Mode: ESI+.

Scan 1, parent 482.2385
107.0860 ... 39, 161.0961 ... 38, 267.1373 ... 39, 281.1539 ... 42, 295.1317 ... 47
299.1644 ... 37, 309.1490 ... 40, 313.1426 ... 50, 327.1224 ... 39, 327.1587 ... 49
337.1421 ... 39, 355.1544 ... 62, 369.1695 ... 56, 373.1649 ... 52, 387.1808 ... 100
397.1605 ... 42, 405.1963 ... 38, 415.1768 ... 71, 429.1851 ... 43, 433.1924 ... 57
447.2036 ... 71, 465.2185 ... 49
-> Likely formula C24H32O9 ([M+NH4]+, ion C24H36NO9+). tR 470 s.
Peaks: 107.0860: C8H11+; 161.0961: C11H13O+; 299.1644: C19H23O3+; 337.1421: C21H21O4+; 355.1544: C21H23O5+; 369.1695: C22H25O5+; 373.1649: C21H25O6+; 387.1808: C22H27O6+ (C2H9NO3 lost); 415.1768: C23H27O7+ (CH9NO2 lost); 447.2036: C24H31O8+ (H2O + NH3 lost)

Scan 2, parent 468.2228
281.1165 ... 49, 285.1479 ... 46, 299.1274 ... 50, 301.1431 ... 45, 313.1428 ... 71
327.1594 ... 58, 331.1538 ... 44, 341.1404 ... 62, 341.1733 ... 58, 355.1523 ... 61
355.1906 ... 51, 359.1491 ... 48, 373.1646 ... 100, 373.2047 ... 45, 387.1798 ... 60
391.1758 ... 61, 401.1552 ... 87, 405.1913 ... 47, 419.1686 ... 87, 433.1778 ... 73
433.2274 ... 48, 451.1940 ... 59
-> Ion formula C23H34NO9+; adduct and structure open. tR 473 s.
Peaks: 285.1479: C18H21O3+; 301.1431: C18H21O4+; 327.1594: C20H23O4+; 331.1538: C19H23O5+; 341.1733: C21H25O4+; 355.1523: C21H23O5+; 355.1906: C22H27O4+; 359.1491: C20H23O6+; 373.1646: C21H25O6+ (C2H9NO3 lost); 387.1798: C22H27O6+ (CH7NO3 lost); 391.1758: C21H27O7+ (C2H7NO2 lost); 405.1913: C22H29O7+ (CH5NO2 lost); 419.1686: C22H27O8+ (CH7NO lost); 451.1940: C23H31O9+ (NH3 lost)

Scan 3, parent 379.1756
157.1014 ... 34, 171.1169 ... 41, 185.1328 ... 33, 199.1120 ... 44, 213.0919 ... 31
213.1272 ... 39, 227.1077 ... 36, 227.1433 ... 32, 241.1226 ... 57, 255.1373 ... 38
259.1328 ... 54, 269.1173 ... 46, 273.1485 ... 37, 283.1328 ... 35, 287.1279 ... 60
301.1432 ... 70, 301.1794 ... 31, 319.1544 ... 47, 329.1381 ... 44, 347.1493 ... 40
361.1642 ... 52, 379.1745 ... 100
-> Ion formula C20H27O7+; adduct and structure open. tR 471 s.
Peaks: 157.1014: C12H13+; 171.1169: C13H15+; 185.1328: C14H17+; 199.1120: C14H15O+; 213.0919: C14H13O2+; 213.1272: C15H17O+; 227.1077: C15H15O2+; 227.1433: C16H19O+; 241.1226: C16H17O2+; 255.1373: C17H19O2+; 259.1328: C16H19O3+; 269.1173: C17H17O3+; 273.1485: C17H21O3+; 283.1328: C18H19O3+ (C2H8O4 lost); 287.1279: C17H19O4+ (C3H8O3 lost); 301.1432: C18H21O4+ (C2H6O3 lost); 301.1794: C19H25O3+ (CH2O4 lost); 319.1544: C18H23O5+ (C2H4O2 lost); 329.1381: C19H21O5+ (CH6O2 lost); 347.1493: C19H23O6+ (CH4O lost); 361.1642: C20H25O6+ (H2O lost); 379.1745: precursor

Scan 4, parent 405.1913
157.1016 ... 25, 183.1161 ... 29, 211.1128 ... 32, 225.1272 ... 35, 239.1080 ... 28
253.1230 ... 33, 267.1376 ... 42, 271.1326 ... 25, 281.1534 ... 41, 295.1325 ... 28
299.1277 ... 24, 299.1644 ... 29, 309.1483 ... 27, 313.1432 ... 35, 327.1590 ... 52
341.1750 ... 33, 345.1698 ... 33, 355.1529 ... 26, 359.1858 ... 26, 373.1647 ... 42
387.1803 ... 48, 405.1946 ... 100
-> Unknown. tR 468 s.

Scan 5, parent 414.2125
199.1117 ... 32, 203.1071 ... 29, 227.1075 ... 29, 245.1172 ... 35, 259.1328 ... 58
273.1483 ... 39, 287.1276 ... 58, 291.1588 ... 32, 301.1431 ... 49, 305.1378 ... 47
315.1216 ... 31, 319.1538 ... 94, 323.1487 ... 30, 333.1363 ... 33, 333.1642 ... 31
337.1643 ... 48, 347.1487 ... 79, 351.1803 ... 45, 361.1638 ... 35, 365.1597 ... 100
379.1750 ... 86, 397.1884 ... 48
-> Likely formula C20H28O8 ([M+NH4]+, ion C20H32NO8+). tR 471 s.
Peaks: 199.1117: C14H15O+; 203.1071: C13H15O2+; 227.1075: C15H15O2+; 273.1483: C17H21O3+; 287.1276: C17H19O4+; 291.1588: C17H23O4+; 301.1431: C18H21O4+; 305.1378: C17H21O5+; 315.1216: C18H19O5+ (C2H13NO3 lost); 319.1538: C18H23O5+ (C2H9NO3 lost); 323.1487: C17H23O6+ (C3H9NO2 lost); 337.1643: C18H25O6+ (C2H7NO2 lost); 347.1487: C19H23O6+ (CH9NO2 lost); 351.1803: C19H27O6+ (CH5NO2 lost); 361.1638: C20H25O6+ (2 H2O + NH3 lost); 365.1597: C19H25O7+ (CH7NO lost); 379.1750: C20H27O7+ (H2O + NH3 lost)

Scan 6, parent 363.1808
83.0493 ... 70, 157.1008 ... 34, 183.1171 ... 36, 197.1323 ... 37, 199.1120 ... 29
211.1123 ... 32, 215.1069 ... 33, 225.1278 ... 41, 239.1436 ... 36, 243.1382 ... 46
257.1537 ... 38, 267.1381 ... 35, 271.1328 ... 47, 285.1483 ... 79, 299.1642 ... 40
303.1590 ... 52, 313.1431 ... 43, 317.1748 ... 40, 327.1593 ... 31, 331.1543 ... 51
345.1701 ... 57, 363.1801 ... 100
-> Ion formula C20H27O6+; adduct and structure open. tR 475 s.
Peaks: 83.0493: C5H7O+; 157.1008: C12H13+; 183.1171: C14H15+; 197.1323: C15H17+; 199.1120: C14H15O+; 211.1123: C15H15O+; 215.1069: C14H15O2+; 225.1278: C16H17O+; 239.1436: C17H19O+; 243.1382: C16H19O2+; 257.1537: C17H21O2+; 267.1381: C18H19O2+ (C2H8O4 lost); 271.1328: C17H19O3+ (C3H8O3 lost); 285.1483: C18H21O3+ (C2H6O3 lost); 299.1642: C19H23O3+ (CH2O2 + H2O lost); 303.1590: C18H23O4+ (C2H4O2 lost); 313.1431: C19H21O4+ (CH6O2 lost); 317.1748: C19H25O4+ (CH2O2 lost); 327.1593: C20H23O4+ (2 H2O lost); 331.1543: C19H23O5+ (CH4O lost); 345.1701: C20H25O5+ (H2O lost); 363.1801: precursor

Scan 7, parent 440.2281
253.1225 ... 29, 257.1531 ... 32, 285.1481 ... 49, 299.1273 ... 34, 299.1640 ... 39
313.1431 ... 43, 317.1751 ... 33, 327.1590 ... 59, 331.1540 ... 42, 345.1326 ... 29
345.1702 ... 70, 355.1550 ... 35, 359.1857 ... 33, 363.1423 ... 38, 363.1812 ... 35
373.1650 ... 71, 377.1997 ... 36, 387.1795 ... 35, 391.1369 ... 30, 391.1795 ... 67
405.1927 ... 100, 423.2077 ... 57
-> Likely formula C22H30O8 ([M+NH4]+, ion C22H34NO8+). tR 476 s.
Peaks: 257.1531: C17H21O2+; 299.1640: C19H23O3+; 313.1431: C19H21O4+; 317.1751: C19H25O4+; 327.1590: C20H23O4+; 331.1540: C19H23O5+; 345.1326: C19H21O6+ (C3H13NO2 lost); 345.1702: C20H25O5+ (C2H9NO3 lost); 355.1550: C21H23O5+ (CH11NO3 lost); 359.1857: C21H27O5+ (CH7NO3 lost); 363.1423: C19H23O7+ (C3H11NO lost); 363.1812: C20H27O6+ (C2H7NO2 lost); 373.1650: C21H25O6+ (CH9NO2 lost); 387.1795: C22H27O6+ (2 H2O + NH3 lost); 405.1927: C22H29O7+ (H2O + NH3 lost)

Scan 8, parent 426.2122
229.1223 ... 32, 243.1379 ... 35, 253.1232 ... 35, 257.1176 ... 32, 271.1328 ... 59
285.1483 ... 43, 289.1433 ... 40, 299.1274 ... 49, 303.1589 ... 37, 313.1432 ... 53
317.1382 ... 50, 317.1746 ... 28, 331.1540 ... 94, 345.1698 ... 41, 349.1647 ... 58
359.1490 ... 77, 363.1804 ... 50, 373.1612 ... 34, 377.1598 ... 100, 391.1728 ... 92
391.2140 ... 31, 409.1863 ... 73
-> Ion formula C21H32NO8+; adduct and structure open. tR 472 s.
Peaks: 229.1223: C15H17O2+; 243.1379: C16H19O2+; 285.1483: C18H21O3+; 289.1433: C17H21O4+; 299.1274: C18H19O4+; 303.1589: C18H23O4+; 313.1432: C19H21O4+; 317.1382: C18H21O5+; 317.1746: C19H25O4+; 331.1540: C19H23O5+ (C2H9NO3 lost); 345.1698: C20H25O5+ (CH7NO3 lost); 349.1647: C19H25O6+ (C2H7NO2 lost); 359.1490: C20H23O6+ (CH9NO2 lost); 363.1804: C20H27O6+ (CH5NO2 lost); 377.1598: C20H25O7+ (CH7NO lost); 391.1728: C21H27O7+ (H2O + NH3 lost); 409.1863: C21H29O8+ (NH3 lost)

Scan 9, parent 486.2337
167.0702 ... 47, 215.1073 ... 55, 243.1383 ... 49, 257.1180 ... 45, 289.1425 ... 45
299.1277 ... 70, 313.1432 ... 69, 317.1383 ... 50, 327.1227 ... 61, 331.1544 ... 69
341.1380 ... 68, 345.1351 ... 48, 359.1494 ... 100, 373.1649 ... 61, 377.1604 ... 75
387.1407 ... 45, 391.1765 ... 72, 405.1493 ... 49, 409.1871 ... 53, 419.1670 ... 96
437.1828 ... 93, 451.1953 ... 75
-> Likely formula C23H32O10 ([M+NH4]+, ion C23H36NO10+). tR 469 s.
Peaks: 167.0702: C9H11O3+; 215.1073: C14H15O2+; 243.1383: C16H19O2+; 257.1180: C16H17O3+; 289.1425: C17H21O4+; 341.1380: C20H21O5+; 359.1494: C20H23O6+; 373.1649: C21H25O6+; 377.1604: C20H25O7+; 391.1765: C21H27O7+ (C2H9NO3 lost); 409.1871: C21H29O8+ (C2H7NO2 lost); 437.1828: C22H29O9+ (CH7NO lost); 451.1953: C23H31O9+ (H2O + NH3 lost)

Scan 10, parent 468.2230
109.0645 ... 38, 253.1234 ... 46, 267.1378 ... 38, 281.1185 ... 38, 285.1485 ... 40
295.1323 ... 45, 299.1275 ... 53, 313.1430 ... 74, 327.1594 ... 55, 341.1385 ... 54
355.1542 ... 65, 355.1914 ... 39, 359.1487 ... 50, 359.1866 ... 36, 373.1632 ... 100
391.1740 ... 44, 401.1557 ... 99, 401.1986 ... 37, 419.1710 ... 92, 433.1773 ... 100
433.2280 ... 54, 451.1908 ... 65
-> Likely formula C23H30O9 ([M+NH4]+, ion C23H34NO9+). tR 468 s.
Peaks: 109.0645: C7H9O+; 253.1234: C17H17O2+; 285.1485: C18H21O3+; 327.1594: C20H23O4+; 341.1385: C20H21O5+; 355.1542: C21H23O5+; 355.1914: C22H27O4+; 359.1487: C20H23O6+; 359.1866: C21H27O5+; 373.1632: C21H25O6+ (C2H9NO3 lost); 391.1740: C21H27O7+ (C2H7NO2 lost); 419.1710: C22H27O8+ (CH7NO lost)

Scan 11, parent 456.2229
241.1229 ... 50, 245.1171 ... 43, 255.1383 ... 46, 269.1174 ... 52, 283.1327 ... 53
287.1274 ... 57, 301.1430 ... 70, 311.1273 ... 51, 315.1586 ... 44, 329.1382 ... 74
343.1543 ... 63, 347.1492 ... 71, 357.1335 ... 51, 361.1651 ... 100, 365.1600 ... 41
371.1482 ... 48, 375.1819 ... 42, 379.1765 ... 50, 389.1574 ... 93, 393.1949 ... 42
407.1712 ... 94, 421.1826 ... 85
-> Likely formula C22H30O9 ([M+NH4]+, ion C22H34NO9+). tR 468 s.
Peaks: 241.1229: C16H17O2+; 245.1171: C15H17O3+; 311.1273: C19H19O4+; 315.1586: C19H23O4+; 329.1382: C19H21O5+; 343.1543: C20H23O5+; 347.1492: C19H23O6+; 357.1335: C20H21O6+ (C2H13NO3 lost); 361.1651: C20H25O6+ (C2H9NO3 lost); 365.1600: C19H25O7+ (C3H9NO2 lost); 371.1482: C21H23O6+ (CH11NO3 lost); 375.1819: C21H27O6+ (CH7NO3 lost); 379.1765: C20H27O7+ (C2H7NO2 lost); 389.1574: C21H25O7+ (CH9NO2 lost); 407.1712: C21H27O8+ (CH7NO lost)

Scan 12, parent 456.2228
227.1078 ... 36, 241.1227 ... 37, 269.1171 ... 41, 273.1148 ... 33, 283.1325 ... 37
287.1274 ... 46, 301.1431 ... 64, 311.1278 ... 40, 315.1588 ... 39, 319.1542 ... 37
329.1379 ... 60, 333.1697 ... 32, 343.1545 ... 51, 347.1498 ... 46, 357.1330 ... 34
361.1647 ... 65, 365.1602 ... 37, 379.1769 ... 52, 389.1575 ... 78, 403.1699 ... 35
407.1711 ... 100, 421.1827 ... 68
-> Likely formula C22H30O9 ([M+NH4]+, ion C22H34NO9+). tR 474 s.
Peaks: 227.1078: C15H15O2+; 241.1227: C16H17O2+; 311.1278: C19H19O4+; 315.1588: C19H23O4+; 319.1542: C18H23O5+; 329.1379: C19H21O5+; 333.1697: C19H25O5+; 343.1545: C20H23O5+; 347.1498: C19H23O6+; 357.1330: C20H21O6+ (C2H13NO3 lost); 361.1647: C20H25O6+ (C2H9NO3 lost); 365.1602: C19H25O7+ (C3H9NO2 lost); 379.1769: C20H27O7+ (C2H7NO2 lost); 389.1575: C21H25O7+ (CH9NO2 lost); 407.1711: C21H27O8+ (CH7NO lost)

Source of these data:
Source given for the study: environmental samples
MS platform: Q Exactive
Preparation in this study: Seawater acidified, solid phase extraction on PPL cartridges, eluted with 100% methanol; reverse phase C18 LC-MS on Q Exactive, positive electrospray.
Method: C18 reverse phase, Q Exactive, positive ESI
Extract: solid phase extraction (PPL), methanol
Material: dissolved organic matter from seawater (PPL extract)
Data set: Lab ETNP 2017 and 2018
MassIVE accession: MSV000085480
